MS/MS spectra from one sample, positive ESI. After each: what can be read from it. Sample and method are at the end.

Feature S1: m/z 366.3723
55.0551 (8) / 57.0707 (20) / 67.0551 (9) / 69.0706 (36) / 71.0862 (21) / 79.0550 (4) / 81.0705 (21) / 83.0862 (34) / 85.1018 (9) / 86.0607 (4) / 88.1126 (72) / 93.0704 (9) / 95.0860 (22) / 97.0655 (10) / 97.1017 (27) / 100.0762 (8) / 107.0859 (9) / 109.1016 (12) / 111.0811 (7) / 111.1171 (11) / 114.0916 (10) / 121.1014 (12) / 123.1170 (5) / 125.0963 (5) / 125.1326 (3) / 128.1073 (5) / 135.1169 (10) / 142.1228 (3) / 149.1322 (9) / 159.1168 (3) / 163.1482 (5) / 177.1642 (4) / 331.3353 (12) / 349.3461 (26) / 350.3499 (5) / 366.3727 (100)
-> Ion formula C24H48NO+; adduct and structure open. Estimated probability 1.00. Observed at 5.5 min.
Peak formulas, by exact mass: 55.0551 C4H7+; 57.0707 C4H9+; 67.0551 C5H7+; 69.0706 C5H9+; 71.0862 C5H11+; 79.0550 C6H7+; 81.0705 C6H9+; 83.0862 C6H11+; 85.1018 C6H13+; 86.0607 C4H8NO+; 88.1126 C5H14N+; 93.0704 C7H9+; 95.0860 C7H11+; 97.0655 C6H9O+; 97.1017 C7H13+; 100.0762 C5H10NO+; 107.0859 C8H11+; 109.1016 C8H13+; 111.0811 C7H11O+; 111.1171 C8H15+; 114.0916 C6H12NO+; 121.1014 C9H13+; 123.1170 C9H15+; 125.0963 C8H13O+; 125.1326 C9H17+; 128.1073 C7H14NO+; 135.1169 C10H15+; 142.1228 C8H16NO+; 149.1322 C11H17+; 163.1482 C12H19+; 177.1642 C13H21+; 331.3353 C24H43+ (loss of H2O + NH3); 349.3461 C24H45O+ (loss of NH3); 366.3727 precursor

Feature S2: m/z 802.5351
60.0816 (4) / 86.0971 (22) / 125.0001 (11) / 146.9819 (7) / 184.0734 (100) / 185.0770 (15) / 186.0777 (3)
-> Ion formula C44H78NNaO8P+; adduct and structure open. Class: Glycerophospholipids. This ion alone may not settle the call. Estimated probability 0.95. Observed at 5.5 min.
Peak formulas, by exact mass: 86.0971 C5H12N+; 146.9819 C2H5NaO4P+

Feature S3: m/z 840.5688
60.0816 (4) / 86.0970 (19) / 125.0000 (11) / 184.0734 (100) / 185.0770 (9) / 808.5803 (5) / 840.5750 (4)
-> No annotation. Observed at 5.7 min.

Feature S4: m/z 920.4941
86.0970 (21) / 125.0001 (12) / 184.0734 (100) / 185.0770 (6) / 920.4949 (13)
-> No annotation. Observed at 5.8 min.

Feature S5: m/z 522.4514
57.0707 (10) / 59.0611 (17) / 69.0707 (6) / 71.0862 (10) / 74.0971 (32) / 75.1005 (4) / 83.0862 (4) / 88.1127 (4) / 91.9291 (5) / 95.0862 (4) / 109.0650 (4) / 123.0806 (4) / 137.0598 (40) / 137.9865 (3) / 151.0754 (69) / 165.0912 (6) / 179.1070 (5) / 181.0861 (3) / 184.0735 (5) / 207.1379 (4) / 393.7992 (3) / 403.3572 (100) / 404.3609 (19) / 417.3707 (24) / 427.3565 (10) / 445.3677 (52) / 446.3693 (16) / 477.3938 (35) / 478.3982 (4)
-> Ion formula C32H60NO4+; adduct and structure open. Estimated probability 0.92. Observed at 5.9 min.
Peak formulas, by exact mass: 57.0707 C4H9+; 69.0707 C5H9+; 71.0862 C5H11+; 109.0650 C7H9O+; 137.0598 C8H9O2+; 151.0754 C9H11O2+; 165.0912 C10H13O2+; 179.1070 C11H15O2+; 403.3572 C27H47O2+; 427.3565 C29H47O2+ (loss of C3H13NO2); 445.3677 C29H49O3+ (loss of C3H11NO); 477.3938 C30H53O4+ (loss of C2H7N)

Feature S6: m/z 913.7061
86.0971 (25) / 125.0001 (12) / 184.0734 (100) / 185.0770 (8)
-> Unknown. Observed at 6.2 min.

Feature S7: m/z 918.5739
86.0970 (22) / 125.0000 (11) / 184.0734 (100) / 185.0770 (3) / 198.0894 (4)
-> Unassigned. Observed at 6.3 min.

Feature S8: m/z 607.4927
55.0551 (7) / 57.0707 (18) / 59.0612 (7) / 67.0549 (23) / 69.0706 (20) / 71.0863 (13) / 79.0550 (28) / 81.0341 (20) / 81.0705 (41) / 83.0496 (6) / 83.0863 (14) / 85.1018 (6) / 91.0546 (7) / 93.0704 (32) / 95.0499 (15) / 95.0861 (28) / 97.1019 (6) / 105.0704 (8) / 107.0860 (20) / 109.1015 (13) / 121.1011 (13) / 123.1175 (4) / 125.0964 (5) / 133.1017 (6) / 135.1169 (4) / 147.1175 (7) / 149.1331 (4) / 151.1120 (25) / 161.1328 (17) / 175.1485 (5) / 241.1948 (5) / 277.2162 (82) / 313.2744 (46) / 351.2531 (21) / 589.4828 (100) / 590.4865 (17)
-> Tentative composition C37H67O6+. Observed at 6.4 min.
Peak formulas, by exact mass: 55.0551 C4H7+; 57.0707 C4H9+; 67.0549 C5H7+; 69.0706 C5H9+; 71.0863 C5H11+; 79.0550 C6H7+; 81.0341 C5H5O+; 81.0705 C6H9+; 83.0496 C5H7O+; 83.0863 C6H11+; 85.1018 C6H13+; 91.0546 C7H7+; 93.0704 C7H9+; 95.0499 C6H7O+; 95.0861 C7H11+; 97.1019 C7H13+; 105.0704 C8H9+; 107.0860 C8H11+; 109.1015 C8H13+; 121.1011 C9H13+; 123.1175 C9H15+; 125.0964 C8H13O+; 133.1017 C10H13+; 135.1169 C10H15+; 147.1175 C11H15+; 149.1331 C11H17+; 151.1120 C10H15O+; 161.1328 C12H17+; 175.1485 C13H19+; 241.1948 C18H25+; 277.2162 C18H29O2+; 313.2744 C19H37O3+; 351.2531 C21H35O4+; 589.4828 C37H65O5+ (loss of H2O)

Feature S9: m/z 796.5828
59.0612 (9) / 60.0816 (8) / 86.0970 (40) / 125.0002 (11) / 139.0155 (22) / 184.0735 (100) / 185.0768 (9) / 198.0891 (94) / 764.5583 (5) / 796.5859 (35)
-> Likely formula C45H82NO8P ([M+H]+, ion C45H83NO8P+). Class: Glycerophospholipids. Estimated probability 0.98. Observed at 6.6 min.
Chance of each structure for C45H83NO8P [M]+: 6% CCCCCC=CCC=CCC=CCC=CCCCC(=O)OC(COC(=O)CCCCCCCCCCCCCCC)COP(=O)(OC)OCC[N+](C)(C)C (in silico); 6% CCCCCC=CCC=CCCCCCCCC(=O)OCC(COP(=O)(OC)OCC[N+](C)(C)C)OC(=O)CCCCCCCC=CCC=CCCCCC (in silico); 88% not listed
Peak formulas, by exact mass: 60.0816 C3H10N+; 86.0970 C5H12N+; 125.0002 C2H6O4P+; 139.0155 C3H8O4P+; 198.0891 C6H17NO4P+; 764.5583 C44H79NO7P+ (loss of CH4O); 796.5859 precursor

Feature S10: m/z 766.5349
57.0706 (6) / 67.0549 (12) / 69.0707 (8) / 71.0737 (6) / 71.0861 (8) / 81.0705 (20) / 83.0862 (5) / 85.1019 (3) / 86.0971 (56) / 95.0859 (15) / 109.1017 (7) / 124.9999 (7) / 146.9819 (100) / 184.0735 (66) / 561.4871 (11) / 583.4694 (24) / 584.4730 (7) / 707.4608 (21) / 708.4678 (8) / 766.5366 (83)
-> Likely formula C41H78NO8P ([M+Na]+, ion C41H78NNaO8P+). Class: Glycerophospholipids. Estimated probability 0.99. Observed at 6.6 min.
Peak formulas, by exact mass: 57.0706 C4H9+; 67.0549 C5H7+; 69.0707 C5H9+; 71.0861 C5H11+; 81.0705 C6H9+; 83.0862 C6H11+; 86.0971 C5H12N+; 95.0859 C7H11+; 109.1017 C8H13+; 146.9819 C2H5NaO4P+; 707.4608 C38H69NaO8P+ (loss of C3H9N); 766.5366 precursor

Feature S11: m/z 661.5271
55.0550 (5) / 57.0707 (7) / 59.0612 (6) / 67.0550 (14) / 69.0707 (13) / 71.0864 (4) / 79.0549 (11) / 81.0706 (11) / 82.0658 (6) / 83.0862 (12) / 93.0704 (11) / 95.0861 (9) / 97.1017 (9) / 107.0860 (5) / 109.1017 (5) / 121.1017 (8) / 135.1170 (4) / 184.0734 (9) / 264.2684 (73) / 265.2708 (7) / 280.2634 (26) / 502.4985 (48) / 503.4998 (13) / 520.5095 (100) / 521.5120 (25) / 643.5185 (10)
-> Ion formula C36H74N2O6P+; adduct and structure open. Class: Organic phosphoric acids and derivatives. Estimated probability 1.00. Observed at 7.1 min.
Peak formulas, by exact mass: 55.0550 C4H7+; 57.0707 C4H9+; 59.0612 C2H7N2+; 67.0550 C5H7+; 69.0707 C5H9+; 71.0864 C5H11+; 79.0549 C6H7+; 81.0706 C6H9+; 82.0658 C5H8N+; 83.0862 C6H11+; 93.0704 C7H9+; 95.0861 C7H11+; 97.1017 C7H13+; 107.0860 C8H11+; 109.1017 C8H13+; 121.1017 C9H13+; 135.1170 C10H15+; 264.2684 C18H34N+; 280.2634 C18H34NO+; 502.4985 C34H64NO+; 520.5095 C34H66NO2+; 643.5185 C36H72N2O5P+ (loss of H2O)

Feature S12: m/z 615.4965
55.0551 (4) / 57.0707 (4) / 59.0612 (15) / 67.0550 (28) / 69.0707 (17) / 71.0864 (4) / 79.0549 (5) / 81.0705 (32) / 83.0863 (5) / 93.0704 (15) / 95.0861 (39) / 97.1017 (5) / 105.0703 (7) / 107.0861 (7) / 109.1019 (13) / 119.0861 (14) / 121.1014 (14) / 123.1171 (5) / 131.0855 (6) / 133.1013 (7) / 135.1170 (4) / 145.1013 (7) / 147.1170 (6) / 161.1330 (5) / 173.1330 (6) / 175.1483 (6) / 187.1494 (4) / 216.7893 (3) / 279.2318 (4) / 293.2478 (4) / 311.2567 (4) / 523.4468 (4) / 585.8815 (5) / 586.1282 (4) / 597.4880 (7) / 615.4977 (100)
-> Likely formula C39H66O5 ([M+H]+, ion C39H67O5+). Class: Glycerolipids. Estimated probability 0.91. Observed at 7.1 min.
Peak formulas, by exact mass: 55.0551 C4H7+; 57.0707 C4H9+; 67.0550 C5H7+; 69.0707 C5H9+; 71.0864 C5H11+; 79.0549 C6H7+; 81.0705 C6H9+; 83.0863 C6H11+; 93.0704 C7H9+; 95.0861 C7H11+; 97.1017 C7H13+; 105.0703 C8H9+; 107.0861 C8H11+; 109.1019 C8H13+; 119.0861 C9H11+; 121.1014 C9H13+; 123.1171 C9H15+; 131.0855 C10H11+; 133.1013 C10H13+; 135.1170 C10H15+; 145.1013 C11H13+; 147.1170 C11H15+; 161.1330 C12H17+; 173.1330 C13H17+; 175.1483 C13H19+; 187.1494 C14H19+; 279.2318 C18H31O2+; 293.2478 C19H33O2+; 597.4880 C39H65O4+ (loss of H2O); 615.4977 precursor

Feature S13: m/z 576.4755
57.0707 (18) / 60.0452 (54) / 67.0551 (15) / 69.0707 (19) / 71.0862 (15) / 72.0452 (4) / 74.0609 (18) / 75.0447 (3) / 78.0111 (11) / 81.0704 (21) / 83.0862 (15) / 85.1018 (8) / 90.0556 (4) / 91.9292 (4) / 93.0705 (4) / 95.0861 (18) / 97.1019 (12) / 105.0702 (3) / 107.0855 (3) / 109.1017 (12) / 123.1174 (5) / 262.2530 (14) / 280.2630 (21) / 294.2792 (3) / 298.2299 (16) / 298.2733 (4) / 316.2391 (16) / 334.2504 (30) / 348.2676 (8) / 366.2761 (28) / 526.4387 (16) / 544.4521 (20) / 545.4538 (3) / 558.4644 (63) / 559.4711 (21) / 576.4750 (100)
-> Ion C32H67NO5P+; neutral C32H66NO5P, RDBE 1; structure open. Observed at 7.3 min.
Peak formulas, by exact mass: 57.0707 C4H9+; 60.0452 C2H6NO+; 67.0551 C5H7+; 69.0707 C5H9+; 71.0862 C5H11+; 72.0452 C3H6NO+; 74.0609 C3H8NO+; 75.0447 C3H7O2+; 81.0704 C6H9+; 83.0862 C6H11+; 85.1018 C6H13+; 90.0556 C3H8NO2+; 93.0705 C7H9+; 95.0861 C7H11+; 97.1019 C7H13+; 105.0702 C8H9+; 107.0855 C8H11+; 109.1017 C8H13+; 123.1174 C9H15+; 262.2530 C18H32N+; 280.2630 C18H34NO+; 294.2792 C19H36NO+; 298.2733 C18H36NO2+; 334.2504 C17H37NO3P+; 348.2676 C18H39NO3P+; 366.2761 C18H41NO4P+; 526.4387 C31H61NO3P+ (loss of CH6O2); 544.4521 C31H63NO4P+ (loss of CH4O); 558.4644 C32H65NO4P+ (loss of H2O); 576.4750 precursor

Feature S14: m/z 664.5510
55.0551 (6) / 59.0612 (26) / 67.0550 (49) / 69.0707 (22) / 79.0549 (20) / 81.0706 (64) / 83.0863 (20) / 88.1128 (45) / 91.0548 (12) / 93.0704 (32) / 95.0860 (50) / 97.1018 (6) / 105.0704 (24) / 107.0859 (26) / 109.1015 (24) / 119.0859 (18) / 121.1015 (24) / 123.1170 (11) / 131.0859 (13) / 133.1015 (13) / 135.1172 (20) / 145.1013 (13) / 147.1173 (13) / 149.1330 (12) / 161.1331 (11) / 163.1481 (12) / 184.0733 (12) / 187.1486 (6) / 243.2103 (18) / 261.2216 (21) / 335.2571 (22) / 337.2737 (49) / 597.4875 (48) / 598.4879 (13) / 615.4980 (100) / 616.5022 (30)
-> Ion formula C40H74NO6+; adduct and structure open. Estimated probability 0.92. Observed at 7.3 min.
Peak formulas, by exact mass: 55.0551 C4H7+; 67.0550 C5H7+; 69.0707 C5H9+; 79.0549 C6H7+; 81.0706 C6H9+; 83.0863 C6H11+; 91.0548 C7H7+; 93.0704 C7H9+; 95.0860 C7H11+; 97.1018 C7H13+; 105.0704 C8H9+; 107.0859 C8H11+; 109.1015 C8H13+; 119.0859 C9H11+; 121.1015 C9H13+; 123.1170 C9H15+; 131.0859 C10H11+; 133.1015 C10H13+; 135.1172 C10H15+; 145.1013 C11H13+; 147.1173 C11H15+; 149.1330 C11H17+; 161.1331 C12H17+; 163.1481 C12H19+; 187.1486 C14H19+; 243.2103 C18H27+; 261.2216 C18H29O+; 335.2571 C21H35O3+; 337.2737 C21H37O3+; 597.4875 C39H65O4+ (loss of CH9NO2); 615.4980 C39H67O5+ (loss of CH7NO)

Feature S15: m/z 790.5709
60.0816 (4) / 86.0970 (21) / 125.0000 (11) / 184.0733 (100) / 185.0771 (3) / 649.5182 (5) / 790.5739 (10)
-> Ion formula C44H82NNaO7P+; adduct and structure open. Class: Glycerophospholipids. This ion alone may not settle the call. Estimated probability 0.90. Observed at 7.4 min.
Peak formulas, by exact mass: 86.0970 C5H12N+; 790.5739 precursor

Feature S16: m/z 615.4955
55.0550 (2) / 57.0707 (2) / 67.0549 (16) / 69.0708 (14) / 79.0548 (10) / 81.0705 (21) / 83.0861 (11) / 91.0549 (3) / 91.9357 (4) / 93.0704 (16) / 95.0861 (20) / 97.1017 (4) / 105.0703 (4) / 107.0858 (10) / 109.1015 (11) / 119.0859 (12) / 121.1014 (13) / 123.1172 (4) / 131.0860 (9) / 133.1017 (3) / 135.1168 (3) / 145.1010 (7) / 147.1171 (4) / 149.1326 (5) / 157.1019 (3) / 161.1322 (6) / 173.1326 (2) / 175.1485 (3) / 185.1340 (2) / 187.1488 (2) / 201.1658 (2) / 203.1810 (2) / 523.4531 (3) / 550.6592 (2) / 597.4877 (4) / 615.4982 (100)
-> Likely formula C39H66O5 ([M+H]+, ion C39H67O5+). Class: Glycerolipids. Estimated probability 0.94. Observed at 7.6 min.
Peak formulas, by exact mass: 55.0550 C4H7+; 57.0707 C4H9+; 67.0549 C5H7+; 69.0708 C5H9+; 79.0548 C6H7+; 81.0705 C6H9+; 83.0861 C6H11+; 91.0549 C7H7+; 93.0704 C7H9+; 95.0861 C7H11+; 97.1017 C7H13+; 105.0703 C8H9+; 107.0858 C8H11+; 109.1015 C8H13+; 119.0859 C9H11+; 121.1014 C9H13+; 123.1172 C9H15+; 131.0860 C10H11+; 133.1017 C10H13+; 135.1168 C10H15+; 145.1010 C11H13+; 147.1171 C11H15+; 149.1326 C11H17+; 157.1019 C12H13+; 161.1322 C12H17+; 173.1326 C13H17+; 175.1485 C13H19+; 185.1340 C14H17+; 187.1488 C14H19+; 201.1658 C15H21+; 203.1810 C15H23+; 523.4531 C36H59O2+ (loss of C3H8O3); 597.4877 C39H65O4+ (loss of H2O); 615.4982 precursor

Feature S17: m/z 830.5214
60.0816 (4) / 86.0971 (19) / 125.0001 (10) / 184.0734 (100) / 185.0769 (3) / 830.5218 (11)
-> Unknown. Observed at 7.6 min.

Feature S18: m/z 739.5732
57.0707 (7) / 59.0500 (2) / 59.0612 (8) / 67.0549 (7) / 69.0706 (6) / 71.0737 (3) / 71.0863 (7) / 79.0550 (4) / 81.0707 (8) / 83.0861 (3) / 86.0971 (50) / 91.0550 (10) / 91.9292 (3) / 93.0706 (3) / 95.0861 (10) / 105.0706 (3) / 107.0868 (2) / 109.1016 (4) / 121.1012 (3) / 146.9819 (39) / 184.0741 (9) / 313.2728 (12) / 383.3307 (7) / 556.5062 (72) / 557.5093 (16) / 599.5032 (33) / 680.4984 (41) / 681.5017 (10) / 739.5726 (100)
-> [M+Na]+ of SM 35:1;O2, C40H81N2O6P. Estimated probability 0.91. Observed at 7.7 min.
Peak formulas, by exact mass: 57.0707 C4H9+; 59.0612 C2H7N2+; 67.0549 C5H7+; 69.0706 C5H9+; 71.0863 C5H11+; 79.0550 C6H7+; 81.0707 C6H9+; 83.0861 C6H11+; 86.0971 C5H12N+; 91.0550 C7H7+; 95.0861 C7H11+; 105.0706 C8H9+; 109.1016 C8H13+; 121.1012 C9H13+; 146.9819 C2H5NaO4P+; 313.2728 C19H37O3+; 680.4984 C37H72NNaO6P+ (loss of C3H9N); 739.5726 precursor

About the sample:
Species: Homo sapiens
Study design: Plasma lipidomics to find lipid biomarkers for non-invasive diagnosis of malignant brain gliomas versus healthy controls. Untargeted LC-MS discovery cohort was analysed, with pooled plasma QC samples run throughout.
Material: plasma
Extract: chloroform/methanol (2:1)
Dataset: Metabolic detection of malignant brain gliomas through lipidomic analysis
Tags: Malignant brain gliomas, Lipidomics
Accession: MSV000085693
